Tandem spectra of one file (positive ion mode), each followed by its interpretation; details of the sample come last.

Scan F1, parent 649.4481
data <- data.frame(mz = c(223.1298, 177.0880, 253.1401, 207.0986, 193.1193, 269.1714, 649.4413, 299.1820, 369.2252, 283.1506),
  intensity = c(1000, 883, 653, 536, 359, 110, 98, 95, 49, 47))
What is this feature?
No annotation. It comes off at 7.5 min.

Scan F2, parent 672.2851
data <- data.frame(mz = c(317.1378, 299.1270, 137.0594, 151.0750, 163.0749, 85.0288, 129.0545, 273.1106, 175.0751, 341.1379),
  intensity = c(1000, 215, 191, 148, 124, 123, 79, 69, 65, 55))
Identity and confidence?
Ion C31H46NO15+, likely [M+NH4]+ of C31H42O15; structure open. Likely class: 2-arylbenzofuran flavonoids. Confidence 0.94. It comes off at 3.7 min.
Fragment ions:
  85.0288: C4H5O2+
  129.0545: C6H9O3+
  137.0594: C8H9O2+
  151.0750: C9H11O2+
  163.0749: C10H11O2+
  175.0751: C11H11O2+
  299.1270: C18H19O4+
  317.1378: C18H21O5+
  341.1379: C20H21O5+

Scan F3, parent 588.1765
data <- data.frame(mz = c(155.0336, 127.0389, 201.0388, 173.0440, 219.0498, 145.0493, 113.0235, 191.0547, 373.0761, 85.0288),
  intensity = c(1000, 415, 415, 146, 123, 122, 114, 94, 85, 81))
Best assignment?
Ion C21H34NO18+, likely [M+NH4]+ of C21H30O18; structure open. Confidence 0.96. It comes off at 1.9 min.
Fragment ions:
  85.0288: C4H5O2+
  113.0235: C5H5O3+
  127.0389: C6H7O3+
  145.0493: C6H9O4+
  155.0336: C7H7O4+
  173.0440: C7H9O5+
  191.0547: C7H11O6+
  201.0388: C8H9O6+
  219.0498: C8H11O7+

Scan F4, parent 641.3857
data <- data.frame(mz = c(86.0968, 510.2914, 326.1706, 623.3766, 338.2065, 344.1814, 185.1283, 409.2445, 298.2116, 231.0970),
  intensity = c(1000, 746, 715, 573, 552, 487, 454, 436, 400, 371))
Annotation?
Ion C30H53N6O9+, likely [M+H]+ of C30H52N6O9; structure open. Confidence 0.99. It comes off at 6.2 min.
Fragment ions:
  86.0968: C5H12N+
  185.1283: C9H17N2O2+
  231.0970: C9H15N2O5+
  298.2116: C15H28N3O3+
  326.1706: C15H24N3O5+
  338.2065: C17H28N3O4+
  344.1814: C15H26N3O6+
  510.2914: C24H40N5O7+ (C6H13NO2 lost)
  623.3766: C30H51N6O8+ (H2O lost)

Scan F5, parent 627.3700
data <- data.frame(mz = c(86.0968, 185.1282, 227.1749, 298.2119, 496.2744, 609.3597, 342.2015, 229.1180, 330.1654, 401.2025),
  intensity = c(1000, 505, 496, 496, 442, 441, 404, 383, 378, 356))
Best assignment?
Ion C29H51N6O9+, likely [M+H]+ of C29H50N6O9; structure open. Confidence 0.98. It comes off at 6.3 min.
Fragment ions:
  86.0968: C5H12N+
  185.1282: C9H17N2O2+
  227.1749: C12H23N2O2+
  229.1180: C10H17N2O4+
  298.2119: C15H28N3O3+
  330.1654: C14H24N3O6+
  342.2015: C16H28N3O5+
  401.2025: C17H29N4O7+
  496.2744: C23H38N5O7+ (C6H13NO2 lost)
  609.3597: C29H49N6O8+ (H2O lost)

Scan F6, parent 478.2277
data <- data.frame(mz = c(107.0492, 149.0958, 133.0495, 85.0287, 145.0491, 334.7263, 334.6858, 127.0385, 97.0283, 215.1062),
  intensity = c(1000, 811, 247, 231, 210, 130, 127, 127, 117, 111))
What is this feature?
[M+NH4]+ of C21H32O11: CC(CCc1ccc(O)cc1)OC1OC(COC2OCC(O)(CO)C2O)C(O)C(O)C1O, or an isomer much like it. Likely class: Fatty Acyls. Confidence 0.92. It comes off at 3.7 min.
Fragment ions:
  85.0287: C4H5O2+
  97.0283: C5H5O2+
  107.0492: C7H7O+
  127.0385: C6H7O3+
  133.0495: C5H9O4+
  145.0491: C6H9O4+
  149.0958: C10H13O+
  215.1062: C14H15O2+
Ranked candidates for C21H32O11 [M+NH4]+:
  CC(CCc1ccc(O)cc1)OC1OC(COC2OC(CO)C(O)C2O)C(O)C(O)C1O 0.20
  CC(CCc1ccc(O)cc1)OC1OC(COC2OCC(O)(CO)C2O)C(O)C(O)C1O 0.08
  CC(CCc1ccc(O)cc1)OC1OC(COC2OCC(O)C(O)C2O)C(O)C(O)C1O 0.07
  something else 0.65

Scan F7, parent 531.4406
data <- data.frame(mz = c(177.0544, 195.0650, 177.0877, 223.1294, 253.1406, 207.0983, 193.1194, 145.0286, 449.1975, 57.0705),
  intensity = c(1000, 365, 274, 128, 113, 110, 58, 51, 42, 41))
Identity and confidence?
Composition C34H59O4+; not identified further. Confidence 0.96. It comes off at 8.5 min.
Fragment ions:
  57.0705: C4H9+
  145.0286: C9H5O2+
  177.0544: C10H9O3+
  195.0650: C10H11O4+

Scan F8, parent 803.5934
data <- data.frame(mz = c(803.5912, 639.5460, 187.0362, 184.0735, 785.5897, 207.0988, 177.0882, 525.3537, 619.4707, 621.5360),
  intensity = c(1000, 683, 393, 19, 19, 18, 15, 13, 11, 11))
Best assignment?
Unknown. It comes off at 8.3 min.

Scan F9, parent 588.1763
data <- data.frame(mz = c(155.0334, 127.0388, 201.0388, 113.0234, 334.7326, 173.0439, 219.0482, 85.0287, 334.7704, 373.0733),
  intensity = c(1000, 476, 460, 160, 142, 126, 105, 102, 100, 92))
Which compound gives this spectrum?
Ion C21H34NO18+, likely [M+NH4]+ of C21H30O18; structure open. Confidence 0.96. It comes off at 2.3 min.
Fragment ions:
  85.0287: C4H5O2+
  113.0234: C5H5O3+
  127.0388: C6H7O3+
  155.0334: C7H7O4+
  173.0439: C7H9O5+
  201.0388: C8H9O6+

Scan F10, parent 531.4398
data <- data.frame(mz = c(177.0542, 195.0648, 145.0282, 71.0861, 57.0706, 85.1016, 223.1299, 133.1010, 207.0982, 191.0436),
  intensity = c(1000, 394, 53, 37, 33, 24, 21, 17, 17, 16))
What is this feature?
Composition C34H59O4+; not identified further. Confidence 0.96. It comes off at 7.7 min.
Fragment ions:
  145.0282: C9H5O2+
  177.0542: C10H9O3+
  195.0648: C10H11O4+

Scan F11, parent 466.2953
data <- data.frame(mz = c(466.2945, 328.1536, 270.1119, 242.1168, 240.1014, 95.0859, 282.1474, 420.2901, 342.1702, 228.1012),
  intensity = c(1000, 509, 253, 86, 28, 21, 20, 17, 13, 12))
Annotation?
Composition C29H40NO4+; not identified further. Confidence 0.95. It comes off at 6.6 min.
Fragment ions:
  95.0859: C7H11+
  240.1014: C15H14NO2+
  242.1168: C15H16NO2+
  270.1119: C16H16NO3+ (C13H24O lost)
  328.1536: C19H22NO4+ (C10H18 lost)
  466.2945: precursor

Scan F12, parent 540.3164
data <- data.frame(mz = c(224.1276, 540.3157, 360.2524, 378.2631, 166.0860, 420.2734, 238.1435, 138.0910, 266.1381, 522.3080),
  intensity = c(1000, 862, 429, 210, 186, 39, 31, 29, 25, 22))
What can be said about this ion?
Precursor ion composition C28H46NO9+; no structure assigned. It comes off at 1.9 min.
Fragment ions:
  166.0860: C9H12NO2+
  224.1276: C12H18NO3+
  360.2524: C22H34NO3+ (C6H12O6 lost)
  378.2631: C22H36NO4+ (C6H10O5 lost)
  540.3157: precursor

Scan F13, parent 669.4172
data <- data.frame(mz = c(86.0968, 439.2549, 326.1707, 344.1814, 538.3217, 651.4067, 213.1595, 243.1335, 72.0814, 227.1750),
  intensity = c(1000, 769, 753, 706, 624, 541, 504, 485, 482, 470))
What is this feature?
Ion C32H57N6O9+, likely [M+H]+ of C32H56N6O9; structure open. Likely class: Carboxylic acids and derivatives. Confidence 1.00. It comes off at 6.8 min.
Fragment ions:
  72.0814: C4H10N+
  86.0968: C5H12N+
  213.1595: C11H21N2O2+
  227.1750: C12H23N2O2+
  243.1335: C11H19N2O4+
  326.1707: C15H24N3O5+
  344.1814: C15H26N3O6+
  439.2549: C21H35N4O6+
  538.3217: C26H44N5O7+ (C6H13NO2 lost)
  651.4067: C32H55N6O8+ (H2O lost)

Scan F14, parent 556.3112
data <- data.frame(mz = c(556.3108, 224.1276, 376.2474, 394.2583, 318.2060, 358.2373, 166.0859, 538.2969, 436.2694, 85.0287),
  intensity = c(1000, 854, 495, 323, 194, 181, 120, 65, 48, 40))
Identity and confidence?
Tentative composition C28H46NO10+. Confidence 0.83. It comes off at 1.9 min.
Fragment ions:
  85.0287: C4H5O2+
  166.0859: C9H12NO2+
  224.1276: C12H18NO3+
  318.2060: C19H28NO3+
  358.2373: C22H32NO3+ (C6H14O7 lost)
  376.2474: C22H34NO4+ (C6H12O6 lost)
  394.2583: C22H36NO5+ (C6H10O5 lost)
  436.2694: C24H38NO6+ (C4H8O4 lost)
  556.3108: precursor

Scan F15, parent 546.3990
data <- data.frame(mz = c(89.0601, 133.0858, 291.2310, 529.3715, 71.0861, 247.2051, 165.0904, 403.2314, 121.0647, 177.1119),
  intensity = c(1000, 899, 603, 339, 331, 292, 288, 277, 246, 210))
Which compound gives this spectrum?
Composition C29H56NO8+; not identified further. Confidence 1.00. It comes off at 7.3 min.
Fragment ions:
  71.0861: C5H11+
  121.0647: C8H9O+
  165.0904: C10H13O2+
  247.2051: C17H27O+
  291.2310: C19H31O2+
  403.2314: C20H35O8+ (C9H21N lost)
  529.3715: C29H53O8+ (NH3 lost)

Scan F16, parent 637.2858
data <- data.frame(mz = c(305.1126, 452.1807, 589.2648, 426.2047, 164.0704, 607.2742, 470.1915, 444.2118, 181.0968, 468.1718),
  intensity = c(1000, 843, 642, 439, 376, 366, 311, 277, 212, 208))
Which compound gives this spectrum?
No confident match or formula. It comes off at 4.9 min.

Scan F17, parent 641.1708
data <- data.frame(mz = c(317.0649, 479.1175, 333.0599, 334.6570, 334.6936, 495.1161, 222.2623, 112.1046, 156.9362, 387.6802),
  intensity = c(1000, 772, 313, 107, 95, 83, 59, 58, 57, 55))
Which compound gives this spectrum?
Composition C28H33O17+; not identified further. Confidence 0.99. It comes off at 4.5 min.
Fragment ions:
  317.0649: C16H13O7+
  333.0599: C16H13O8+
  479.1175: C22H23O12+ (C6H10O5 lost)
  495.1161: C22H23O13+ (C6H10O4 lost)

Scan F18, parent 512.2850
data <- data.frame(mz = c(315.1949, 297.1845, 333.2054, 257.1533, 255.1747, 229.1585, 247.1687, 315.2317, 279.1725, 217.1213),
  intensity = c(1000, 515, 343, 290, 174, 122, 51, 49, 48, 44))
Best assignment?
Ion C26H42NO9+, likely [M+NH4]+ of C26H38O9; structure open. Confidence 0.96. It comes off at 5.0 min.
Fragment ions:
  217.1213: C14H17O2+
  229.1585: C16H21O+
  247.1687: C16H23O2+
  255.1747: C18H23O+
  257.1533: C17H21O2+
  315.1949: C20H27O3+ (C6H15NO6 lost)
  315.2317: C21H31O2+ (C5H11NO7 lost)
  333.2054: C20H29O4+ (C6H13NO5 lost)

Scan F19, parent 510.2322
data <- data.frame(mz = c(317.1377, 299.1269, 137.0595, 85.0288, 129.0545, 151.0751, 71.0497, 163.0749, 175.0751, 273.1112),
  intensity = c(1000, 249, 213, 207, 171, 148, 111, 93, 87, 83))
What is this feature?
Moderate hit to Massonianoside B, COc1cc(C2Oc3c(O)cc(CCCO)cc3C2CO)ccc1OC1OC(C)C(O)C(O)C1O; C25H32O10 as [M+NH4]+. The formula is firmer than the structure. It comes off at 4.2 min.
Fragment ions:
  71.0497: C4H7O+
  85.0288: C4H5O2+
  129.0545: C6H9O3+
  137.0595: C8H9O2+
  151.0751: C9H11O2+
  163.0749: C10H11O2+
  175.0751: C11H11O2+
  273.1112: C16H17O4+
  299.1269: C18H19O4+
  317.1377: C18H21O5+ (C7H15NO5 lost)

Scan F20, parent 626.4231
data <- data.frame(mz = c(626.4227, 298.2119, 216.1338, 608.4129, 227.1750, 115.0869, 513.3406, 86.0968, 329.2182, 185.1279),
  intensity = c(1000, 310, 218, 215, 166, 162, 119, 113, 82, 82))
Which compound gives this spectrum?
Ion C30H56N7O7+, likely [M+H]+ of C30H55N7O7; structure open. Likely class: Carboxylic acids and derivatives. Confidence 0.94. It comes off at 5.2 min.
Fragment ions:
  86.0968: C5H12N+
  115.0869: C5H11N2O+
  185.1279: C9H17N2O2+
  216.1338: C9H18N3O3+
  227.1750: C12H23N2O2+
  298.2119: C15H28N3O3+
  329.2182: C15H29N4O4+
  513.3406: C24H45N6O6+ (C6H11NO lost)
  608.4129: C30H54N7O6+ (H2O lost)
  626.4227: precursor

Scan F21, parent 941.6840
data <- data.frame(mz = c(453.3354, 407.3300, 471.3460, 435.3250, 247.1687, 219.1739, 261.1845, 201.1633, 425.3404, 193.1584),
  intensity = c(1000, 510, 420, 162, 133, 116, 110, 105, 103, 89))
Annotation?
Composition C60H93O8+; not identified further. Confidence 0.95. It comes off at 7.3 min.
Fragment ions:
  193.1584: C13H21O+
  201.1633: C15H21+
  219.1739: C15H23O+
  247.1687: C16H23O2+
  261.1845: C17H25O2+
  407.3300: C29H43O+
  425.3404: C29H45O2+
  435.3250: C30H43O2+
  453.3354: C30H45O3+
  471.3460: C30H47O4+

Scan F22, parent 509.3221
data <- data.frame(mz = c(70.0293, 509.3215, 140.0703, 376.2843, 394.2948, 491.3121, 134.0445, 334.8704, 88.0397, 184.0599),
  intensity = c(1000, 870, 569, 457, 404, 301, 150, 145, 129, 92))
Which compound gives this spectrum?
Ion C27H45N2O7+, likely [M+H]+ of C27H44N2O7; structure open. Confidence 0.76. It comes off at 8.5 min.
Fragment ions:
  70.0293: C3H4NO+
  88.0397: C3H6NO2+
  134.0445: C4H8NO4+
  140.0703: C7H10NO2+
  184.0599: C8H10NO4+
  376.2843: C23H38NO3+ (C4H7NO4 lost)
  394.2948: C23H40NO4+ (C4H5NO3 lost)
  491.3121: C27H43N2O6+ (H2O lost)
  509.3215: precursor

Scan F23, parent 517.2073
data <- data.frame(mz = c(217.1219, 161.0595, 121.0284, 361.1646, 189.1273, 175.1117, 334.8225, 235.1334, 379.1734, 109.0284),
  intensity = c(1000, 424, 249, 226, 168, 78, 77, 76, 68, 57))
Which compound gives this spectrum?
Composition C27H33O10+; not identified further. Confidence 0.98. It comes off at 5.6 min.
Fragment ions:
  109.0284: C6H5O2+
  121.0284: C7H5O2+
  161.0595: C10H9O2+
  175.1117: C12H15O+
  189.1273: C13H17O+
  217.1219: C14H17O2+
  235.1334: C14H19O3+
  361.1646: C20H25O6+ (C7H8O4 lost)
  379.1734: C20H27O7+ (C7H6O3 lost)

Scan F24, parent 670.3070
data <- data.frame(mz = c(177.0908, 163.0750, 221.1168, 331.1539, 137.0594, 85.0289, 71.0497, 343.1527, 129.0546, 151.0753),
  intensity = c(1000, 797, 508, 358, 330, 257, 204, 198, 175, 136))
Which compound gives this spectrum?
Ion C32H48NO14+, likely [M+NH4]+ of C32H44O14; structure open. Likely class: 2-arylbenzofuran flavonoids. Confidence 0.98. It comes off at 4.7 min.
Fragment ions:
  71.0497: C4H7O+
  85.0289: C4H5O2+
  129.0546: C6H9O3+
  137.0594: C8H9O2+
  151.0753: C9H11O2+
  163.0750: C10H11O2+
  177.0908: C11H13O2+
  221.1168: C13H17O3+
  331.1539: C19H23O5+
  343.1527: C20H23O5+

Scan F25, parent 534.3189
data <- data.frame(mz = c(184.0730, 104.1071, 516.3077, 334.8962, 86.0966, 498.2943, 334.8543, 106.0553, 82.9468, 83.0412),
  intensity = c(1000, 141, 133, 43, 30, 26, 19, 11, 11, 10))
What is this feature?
[M+H]+ of PC 18:2, C26H48NO8P. Confidence 0.91. It comes off at 6.4 min.
Fragment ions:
  104.1071: C5H14NO+
  184.0730: C5H15NO4P+
  516.3077: C26H47NO7P+ (H2O lost)

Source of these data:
Source: Thuja occidentalis
Mass spectrometer: Orbitrap Fusion
Setting: botanical garden, adult live plants
Material: flower
Title: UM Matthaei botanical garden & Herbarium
Tags: Plant peptides
